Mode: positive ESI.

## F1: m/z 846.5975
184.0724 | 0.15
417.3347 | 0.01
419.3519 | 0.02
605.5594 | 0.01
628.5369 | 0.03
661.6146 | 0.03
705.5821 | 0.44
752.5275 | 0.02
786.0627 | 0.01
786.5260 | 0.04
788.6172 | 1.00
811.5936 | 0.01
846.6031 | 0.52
The ion is best explained as C49H85NO8P+. RT 443 s.

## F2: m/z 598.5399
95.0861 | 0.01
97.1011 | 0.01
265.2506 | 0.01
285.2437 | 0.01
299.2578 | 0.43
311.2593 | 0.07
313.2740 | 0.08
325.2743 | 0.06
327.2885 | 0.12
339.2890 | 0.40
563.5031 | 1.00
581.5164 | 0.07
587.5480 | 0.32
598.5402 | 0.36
DG 15:0_18:1, C36H68O5, [M+NH4]+; diacylglycerol by its class-specific fragments. RT 460 s.

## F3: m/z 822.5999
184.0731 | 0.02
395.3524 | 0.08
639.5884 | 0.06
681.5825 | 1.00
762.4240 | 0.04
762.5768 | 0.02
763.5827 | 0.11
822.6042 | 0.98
[M+H]+ of PE 42:5, C47H84NO8P (rule-based lipid annotation). Sum composition; the individual chains are not resolved. RT 459 s.

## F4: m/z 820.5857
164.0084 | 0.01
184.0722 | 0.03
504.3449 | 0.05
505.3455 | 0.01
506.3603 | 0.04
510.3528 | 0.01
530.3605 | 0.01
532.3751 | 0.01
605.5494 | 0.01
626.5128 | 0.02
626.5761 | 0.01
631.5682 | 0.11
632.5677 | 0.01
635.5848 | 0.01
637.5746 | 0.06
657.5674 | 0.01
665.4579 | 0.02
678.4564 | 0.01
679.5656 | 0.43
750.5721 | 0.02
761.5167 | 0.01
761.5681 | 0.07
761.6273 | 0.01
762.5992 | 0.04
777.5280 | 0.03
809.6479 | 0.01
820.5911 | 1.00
Assigned ions: 665.4579 C38H66O7P+, 637.5746 C40H77O5+, 631.5682 C41H75O4+, 506.3603 C26H53NO6P+, 504.3449 C26H51NO6P+, 184.0722 C5H15NO4P+. Precursor ion composition C47H83NO8P+; no structure assigned. RT 451 s.

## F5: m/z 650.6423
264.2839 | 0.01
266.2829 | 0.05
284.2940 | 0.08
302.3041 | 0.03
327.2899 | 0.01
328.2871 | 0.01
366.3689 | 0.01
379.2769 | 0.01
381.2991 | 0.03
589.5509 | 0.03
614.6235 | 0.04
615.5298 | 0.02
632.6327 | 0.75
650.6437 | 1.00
Ion C42H84NO3+, likely [M+H]+ of C42H83NO3; structure open. Likely class: Sphingolipids. Confidence 0.98. RT 471 s.

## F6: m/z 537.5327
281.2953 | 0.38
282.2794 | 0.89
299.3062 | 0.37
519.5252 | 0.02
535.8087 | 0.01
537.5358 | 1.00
Assigned ions: 299.3062 C18H39N2O+, 282.2794 C18H36NO+, 281.2953 C18H37N2+. Ion C34H69N2O2+, likely [M+H]+ of C34H68N2O2; structure open. Confidence 0.99. RT 447 s.
Possible structures for C34H68N2O2 [M+H]+ (probability): N-[2-(hexadecanoylamino)ethyl]hexadecanamide, CCCCCCCCCCCCCCCC(=O)NCCNC(=O)CCCCCCCCCCCCCCC, p=0.62; 2-hexyl-N-[2-(2-hexyldecanoylamino)ethyl]decanamide, CCCCCCCCC(CCCCCC)C(=O)NCCNC(=O)C(CCCCCC)CCCCCCCC, p=0.04; none of these, p=0.34

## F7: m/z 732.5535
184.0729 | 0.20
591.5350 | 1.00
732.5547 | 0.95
Fragments: 591.5350 C38H71O4+, 184.0729 C5H15NO4P+. Ion formula C40H79NO8P+; adduct and structure open. Likely class: Glycerophospholipids. Confidence 0.99. RT 423 s.

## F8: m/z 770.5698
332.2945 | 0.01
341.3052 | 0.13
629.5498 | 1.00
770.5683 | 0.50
Ion formula C43H81NO8P+; adduct and structure open. Likely class: Glycerophospholipids. Confidence 0.99. RT 446 s.

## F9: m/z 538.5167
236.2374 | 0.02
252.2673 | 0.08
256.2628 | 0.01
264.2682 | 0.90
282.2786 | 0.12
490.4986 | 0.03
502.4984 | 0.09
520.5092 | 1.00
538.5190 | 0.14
Level 3: Cer 18:1;O2/16:0 | C34H67NO3 | [M+H]+. RT 412 s.

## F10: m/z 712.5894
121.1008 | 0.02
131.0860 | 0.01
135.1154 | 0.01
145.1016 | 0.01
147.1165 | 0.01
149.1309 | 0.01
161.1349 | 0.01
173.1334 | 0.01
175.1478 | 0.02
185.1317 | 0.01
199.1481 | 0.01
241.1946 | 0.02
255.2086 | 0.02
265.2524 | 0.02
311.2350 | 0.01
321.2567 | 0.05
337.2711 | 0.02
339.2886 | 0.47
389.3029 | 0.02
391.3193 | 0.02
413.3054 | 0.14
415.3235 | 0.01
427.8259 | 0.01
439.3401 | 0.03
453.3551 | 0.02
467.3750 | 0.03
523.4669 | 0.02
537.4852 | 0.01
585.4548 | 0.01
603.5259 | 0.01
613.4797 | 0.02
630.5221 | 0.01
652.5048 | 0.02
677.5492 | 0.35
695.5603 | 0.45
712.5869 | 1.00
Main product ions: 695.5603 C45H75O5+, 677.5492 C45H73O4+, 413.3054 C27H41O3+, 339.2886 C21H39O3+. [M+NH4]+ of DG 18:1_24:6, C45H74O5 (rule-based lipid annotation). RT 474 s.

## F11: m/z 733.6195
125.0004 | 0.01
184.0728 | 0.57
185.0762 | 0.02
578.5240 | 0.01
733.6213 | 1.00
Lipid SM 36:0;O2 (C41H85N2O6P, [M+H]+); chains and positions are not fixed. Confidence 1.00. RT 409 s.

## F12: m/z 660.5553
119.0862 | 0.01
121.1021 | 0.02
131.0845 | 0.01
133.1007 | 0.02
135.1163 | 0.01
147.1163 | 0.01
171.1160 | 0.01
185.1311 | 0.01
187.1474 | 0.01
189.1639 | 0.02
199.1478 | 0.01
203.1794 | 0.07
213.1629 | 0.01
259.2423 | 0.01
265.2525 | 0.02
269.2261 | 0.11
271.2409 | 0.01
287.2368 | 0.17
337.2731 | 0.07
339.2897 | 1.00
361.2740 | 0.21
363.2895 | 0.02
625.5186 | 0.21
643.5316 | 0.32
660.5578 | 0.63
Fragments: 643.5316 C41H71O5+, 625.5186 C41H69O4+, 361.2740 C23H37O3+, 339.2897 C21H39O3+. [M+NH4]+ of DG 18:1_20:4, C41H70O5 (rule-based lipid annotation). RT 458 s.

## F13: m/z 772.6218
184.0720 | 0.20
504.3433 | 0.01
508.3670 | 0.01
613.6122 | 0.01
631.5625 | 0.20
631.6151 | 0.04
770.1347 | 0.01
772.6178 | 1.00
ether phosphatidylcholine; PC O-36:2; C44H86NO7P; [M+H]+. RT 466 s.

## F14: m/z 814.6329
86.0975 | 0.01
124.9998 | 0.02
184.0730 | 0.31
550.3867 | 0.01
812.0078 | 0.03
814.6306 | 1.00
Fragments: 184.0730 C5H15NO4P+, 124.9998 C2H6O4P+. Fragments are those of a phosphatidylcholine. Mass fits PC 38:2, C46H88NO8P, as [M+H]+. Sum composition; the individual chains are not resolved. RT 446 s.

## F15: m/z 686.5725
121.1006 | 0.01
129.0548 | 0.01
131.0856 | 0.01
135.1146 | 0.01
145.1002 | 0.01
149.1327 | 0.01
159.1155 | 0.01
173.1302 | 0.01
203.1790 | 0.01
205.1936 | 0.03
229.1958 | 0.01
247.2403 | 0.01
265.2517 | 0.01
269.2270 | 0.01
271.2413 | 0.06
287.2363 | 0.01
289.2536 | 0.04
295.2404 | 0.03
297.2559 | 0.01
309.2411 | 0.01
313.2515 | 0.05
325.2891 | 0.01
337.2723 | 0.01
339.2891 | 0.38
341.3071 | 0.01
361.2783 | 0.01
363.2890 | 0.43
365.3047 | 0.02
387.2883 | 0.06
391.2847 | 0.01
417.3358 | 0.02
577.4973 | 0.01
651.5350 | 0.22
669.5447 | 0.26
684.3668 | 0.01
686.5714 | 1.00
DG 40:6, C43H72O5, [M+NH4]+; diacylglycerol by its class-specific fragments. RT 473 s.

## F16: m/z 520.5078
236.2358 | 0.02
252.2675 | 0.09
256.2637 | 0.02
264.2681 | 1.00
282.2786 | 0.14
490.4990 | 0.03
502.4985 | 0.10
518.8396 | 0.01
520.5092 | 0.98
Ion formula C34H66NO2+; adduct and structure open. Likely class: Sphingolipids. Confidence 1.00. RT 411 s.

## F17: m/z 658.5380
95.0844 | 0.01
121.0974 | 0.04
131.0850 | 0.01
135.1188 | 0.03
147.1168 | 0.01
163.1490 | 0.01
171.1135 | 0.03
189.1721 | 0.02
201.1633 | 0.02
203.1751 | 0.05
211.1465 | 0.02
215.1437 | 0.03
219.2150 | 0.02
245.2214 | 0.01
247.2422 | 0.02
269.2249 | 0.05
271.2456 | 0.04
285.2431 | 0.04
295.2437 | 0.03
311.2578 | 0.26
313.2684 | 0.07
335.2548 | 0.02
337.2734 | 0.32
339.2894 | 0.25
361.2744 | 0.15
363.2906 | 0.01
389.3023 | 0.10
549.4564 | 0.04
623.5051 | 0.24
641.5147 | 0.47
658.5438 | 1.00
diacylglycerol; DG 38:6; C41H68O5; [M+NH4]+. RT 440 s.

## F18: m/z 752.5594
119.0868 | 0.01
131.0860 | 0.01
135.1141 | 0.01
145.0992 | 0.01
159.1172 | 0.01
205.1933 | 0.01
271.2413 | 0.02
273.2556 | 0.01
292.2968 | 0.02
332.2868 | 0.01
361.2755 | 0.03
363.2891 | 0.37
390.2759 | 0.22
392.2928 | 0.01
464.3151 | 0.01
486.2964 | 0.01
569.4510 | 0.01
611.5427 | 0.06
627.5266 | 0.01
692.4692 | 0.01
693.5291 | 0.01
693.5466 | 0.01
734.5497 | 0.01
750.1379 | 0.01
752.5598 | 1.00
Assigned ions: 611.5427 C41H71O3+, 363.2891 C23H39O3+, 292.2968 C20H38N+. Ion C43H79NO7P+, likely [M+H]+ of C43H78NO7P; structure open. Likely class: Glycerophospholipids. Confidence 0.98. RT 433 s.

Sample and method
Organism: Homo sapiens
Method: QTOF positive mode
Dose: 200 uM
Medium: delipidated serum DMEM
Material: cells
Genotype: GCKR P446L variant overexpression
Strain: Huh7 Lok cell line
Treatment: oleic acid
Time: 24 h
Project: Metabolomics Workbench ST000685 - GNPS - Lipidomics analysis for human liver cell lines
